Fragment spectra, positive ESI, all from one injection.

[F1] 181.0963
[41.0366, 6]
[44.9990, 10]
[45.0323, 13] C2H5O+
[46.9665, 8]
[51.0068, 10]
[58.9530, 9]
[65.0384, 100] C5H5+
[65.0795, 6]
[66.0454, 10]
[68.0485, 6] C4H6N+
[68.9653, 4]
[77.0372, 9] C6H5+
[80.0480, 7] C5H6N+
[83.0476, 8]
[92.0489, 9] C6H6N+ loss of C3H7NO2
[93.0434, 10] C5H5N2+ loss of C4H8O2
[93.0605, 8]
[94.0521, 5]
[98.9813, 9]
[106.0643, 5] C7H8N+ loss of C2H5NO2
Identity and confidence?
Composition C9H13N2O2+; not identified further. Likely class: Benzene and substituted derivatives. Estimated probability 0.99. Elutes at 34 s.

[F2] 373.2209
[43.0179, 33] C2H3O+
[43.0538, 17] C3H7+
[55.0532, 19] C4H7+
[57.0696, 11] C4H9+
[67.0529, 22] C5H7+
[69.0686, 11] C5H9+
[81.0688, 67] C6H9+
[83.0490, 50] C5H7O+
[93.0691, 25] C7H9+
[95.0848, 53] C7H11+
[107.0848, 40] C8H11+
[109.0636, 11] C7H9O+
[109.1008, 100] C8H13+
[113.0582, 14] C6H9O2+
[119.0848, 24] C9H11+
[121.1004, 15] C9H13+
[123.0793, 27] C8H11O+
[133.1008, 23] C10H13+
[135.1168, 65] C10H15+
[137.0945, 23] C9H13O+
[149.1325, 16] C11H17+
[151.1480, 35] C11H19+
Identity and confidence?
Likely formula C19H32O7 ([M+H]+, ion C19H33O7+). Likely class: Fatty Acyls. Estimated probability 0.87. Elutes at 88 s.

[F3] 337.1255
[55.0188, 6] C3H3O+
[113.0610, 6]
[164.9993, 2] C2H6NaO7+
[167.0301, 14] C6H8NaO4+
[193.0836, 8] C9H14NaO3+
[209.9984, 2]
[214.9184, 3]
[237.0307, 2]
[265.1042, 37] C12H18NaO5+ loss of C3H4O2
[265.1494, 2]
[266.1045, 2]
[266.9920, 1]
[284.9288, 1]
[337.1254, 100] precursor
What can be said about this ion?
Likely formula C15H22O7 ([M+Na]+, ion C15H22NaO7+). Estimated probability 0.93. Elutes at 125 s.

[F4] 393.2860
[57.0694, 100] C4H9+
[125.0705, 6] C6H9N2O+
[126.0542, 5] C6H8NO2+
[191.1181, 3]
[208.1432, 6] C11H18N3O+
[209.1280, 28] C11H17N2O2+
[218.1280, 12] C12H16N3O+
[219.1116, 7] C12H15N2O2+
[275.1749, 21] C16H23N2O2+
[292.2016, 24] C16H26N3O2+
[293.1853, 14] C16H25N2O3+
[302.1858, 31] C19H26O3+•
[376.2589, 25] C21H34N3O3+ loss of NH3
Identity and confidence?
Composition C21H37N4O3+; not identified further. Estimated probability 0.97. Elutes at 134 s.

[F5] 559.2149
[43.0172, 12] C2H3O+
[83.0482, 33] C5H7O+
[188.9725, 9]
[189.0896, 13] C12H13O2+
[211.0735, 15]
[214.0975, 9] C14H14O2+•
[215.1061, 8] C14H15O2+
[229.0808, 12]
[231.1014, 10] C14H15O3+
[237.0875, 19] C14H14NaO2+
[255.0983, 17] C14H16NaO3+
[271.0953, 14]
[277.1058, 42]
[299.0882, 34] C15H16NaO5+
[311.1258, 14]
[333.1314, 9]
[337.1431, 9] C21H21O4+
[355.1504, 28]
[377.1583, 24]
[399.1413, 62]
[499.1930, 55] C25H32NaO9+ loss of C2H4O2
[559.2154, 100] precursor
Annotation?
Likely formula C27H36O11 ([M+Na]+, ion C27H36NaO11+). Estimated probability 0.96. Elutes at 142 s.

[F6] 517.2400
[131.0865, 6]
[141.0660, 8]
[142.0745, 12]
[147.0256, 5] C3H8NaO5+
[157.0999, 100] C12H13+
[171.1154, 13] C13H15+
[186.2199, 17]
[188.9454, 3]
[189.2213, 13]
[241.7366, 4]
[249.0867, 7] C15H14NaO2+
[289.1490, 8]
[354.8437, 6]
Best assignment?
Likely formula C26H38O9 ([M+Na]+, ion C26H38NaO9+). Another ion of the same compound would help confirm this. Estimated probability 0.90. Elutes at 167 s.

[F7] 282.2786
[67.0527, 5]
[69.0697, 14] C5H9+
[71.0849, 15] C5H11+
[81.0693, 10] C6H9+
[83.0846, 9] C6H11+
[95.0843, 5] C7H11+
[97.1010, 9] C7H13+
[100.0758, 6] C5H10NO+
[107.0841, 6] C8H11+
[109.1008, 14] C8H13+
[111.0782, 6]
[121.1003, 8] C9H13+
[125.0948, 8] C8H13O+
[128.1055, 6] C7H14NO+
[137.1309, 10] C10H17+
[149.1331, 8] C11H17+
[156.1362, 5]
[163.1471, 9]
[223.2042, 4]
[247.2405, 23] C18H31+ loss of H2O + NH3
[265.2514, 21] C18H33O+ loss of NH3
[282.2784, 100] precursor
Best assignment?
[M+H]+ of C18H35NO. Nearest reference: FA 18:1 amide; the fit is partial. Elutes at 269 s.

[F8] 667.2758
[186.2209, 3]
[265.1292, 1]
[416.2137, 1]
[488.1783, 2] C27H26N3O6+
[510.1321, 1]
[551.2655, 2]
[562.2501, 1] C31H36N3O7+
[565.2529, 1]
[573.2101, 2] C34H29N4O5+ loss of C3H10O3
[576.2333, 1]
[579.2657, 1]
[580.2679, 17]
[581.2672, 2] C35H37N2O6+ loss of C2H2N2O2
[607.2592, 7]
[608.2665, 2]
[617.2515, 1]
[634.2288, 1]
[635.2477, 13] C36H35N4O7+ loss of CH4O
[639.2805, 9] C36H39N4O7+ loss of CO
[649.2627, 3] C37H37N4O7+ loss of H2O
[665.1891, 1]
[667.2779, 100] precursor
Best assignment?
Likely formula C37H38N4O8 ([M+H]+, ion C37H39N4O8+). Estimated probability 0.92. Elutes at 308 s.

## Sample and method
Source: Thapsia garganica
Preparation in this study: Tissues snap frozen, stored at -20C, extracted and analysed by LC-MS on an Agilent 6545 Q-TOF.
Study: Thapsia Chemical Defense
